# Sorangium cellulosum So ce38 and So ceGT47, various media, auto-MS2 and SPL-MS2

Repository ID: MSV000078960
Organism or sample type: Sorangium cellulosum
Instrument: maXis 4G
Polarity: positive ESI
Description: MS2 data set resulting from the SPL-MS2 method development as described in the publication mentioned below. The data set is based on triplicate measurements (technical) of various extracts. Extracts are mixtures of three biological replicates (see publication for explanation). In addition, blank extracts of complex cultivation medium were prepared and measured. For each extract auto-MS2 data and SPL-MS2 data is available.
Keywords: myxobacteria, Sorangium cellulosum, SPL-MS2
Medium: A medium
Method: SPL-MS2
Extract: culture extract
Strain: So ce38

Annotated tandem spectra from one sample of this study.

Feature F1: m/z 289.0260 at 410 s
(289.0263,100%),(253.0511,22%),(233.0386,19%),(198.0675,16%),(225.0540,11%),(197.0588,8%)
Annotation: Ion C15H10ClO4+, likely [M+H]+ of C15H9ClO4; structure open. Likely class: Isoflavonoids.
Peak formulas, by exact mass: 197.0588 C13H9O2+; 198.0675 C13H10O2+•; 225.0540 C14H9O3+; 253.0511 C15H9O4+; 289.0263 C15H10ClO4+ precursor
Candidates for C15H9ClO4 [M+H]+, with the chance of each: 3-(3-chloro-4-hydroxyphenyl)-7-hydroxychromen-4-one, O=c1c(-c2ccc(O)c(Cl)c2)coc2cc(O)ccc12 (28%); 3-(2-chlorophenyl)-5,7-dihydroxychromen-4-one, O=c1c(-c2ccccc2Cl)coc2cc(O)cc(O)c12 (5%); none of these (67%)

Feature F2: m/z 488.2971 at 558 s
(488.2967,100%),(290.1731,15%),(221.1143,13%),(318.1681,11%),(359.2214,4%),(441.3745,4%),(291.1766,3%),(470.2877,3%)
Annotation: Ion C26H43NNaO6+, likely [M+Na]+ of C26H43NO6; structure open.
Peak formulas, by exact mass: 221.1143 C11H18NaO3+; 470.2877 C26H41NNaO5+; 488.2967 C26H43NNaO6+ precursor
Candidates for C26H43NO6 [M+Na]+, with the chance of each: CCC=C(OC)C(=O)NC(C)C=C(C)C=C(C)C(O)C(O)CC(C)C1OC(=O)C(C)CC1C (in silico) (7%); CCC(C=CC(N)=O)=CCCC(C)(O)CC(C)C1CC(=O)C(C)C2(CC(O)C(C)C(C)O2)O1 (in silico) (3%); none of these (90%)

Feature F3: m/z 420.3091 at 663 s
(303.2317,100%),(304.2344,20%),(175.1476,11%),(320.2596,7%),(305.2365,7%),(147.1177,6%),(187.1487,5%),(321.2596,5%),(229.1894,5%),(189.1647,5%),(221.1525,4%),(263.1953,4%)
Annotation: Composition C25H42NO4+; not identified further.
Peak formulas, by exact mass: 147.1177 C11H15+; 175.1476 C13H19+; 187.1487 C14H19+; 189.1647 C14H21+; 221.1525 C14H21O2+; 303.2317 C20H31O2+; 320.2596 C20H34NO2+; 321.2596 C24H33+

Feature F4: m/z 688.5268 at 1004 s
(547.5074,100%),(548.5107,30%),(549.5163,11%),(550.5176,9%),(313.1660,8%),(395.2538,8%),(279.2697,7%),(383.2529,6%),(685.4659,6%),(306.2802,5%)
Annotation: Composition C38H75NO7P+; not identified further. Likely class: Glycerophospholipids.
Peak formulas, by exact mass: 279.2697 C19H35O+; 306.2802 C20H36NO+; 383.2529 C18H40O6P+; 395.2538 C19H40O6P+; 547.5074 C36H67O3+

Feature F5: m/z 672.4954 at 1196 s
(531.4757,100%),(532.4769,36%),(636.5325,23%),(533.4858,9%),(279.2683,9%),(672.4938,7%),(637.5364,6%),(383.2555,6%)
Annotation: Composition C37H71NO7P+; not identified further.
Peak formulas, by exact mass: 279.2683 C19H35O+; 383.2555 C18H40O6P+; 531.4757 C35H63O3+; 672.4938 C37H71NO7P+ precursor

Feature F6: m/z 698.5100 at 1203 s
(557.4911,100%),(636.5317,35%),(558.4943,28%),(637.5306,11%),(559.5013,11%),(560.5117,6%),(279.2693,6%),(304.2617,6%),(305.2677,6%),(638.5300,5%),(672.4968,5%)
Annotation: Composition C39H73NO7P+; not identified further. Likely class: Glycerophospholipids.
Peak formulas, by exact mass: 279.2693 C19H35O+; 304.2617 C20H34NO+; 305.2677 C17H37O4+; 557.4911 C37H65O3+; 672.4968 C37H71NO7P+
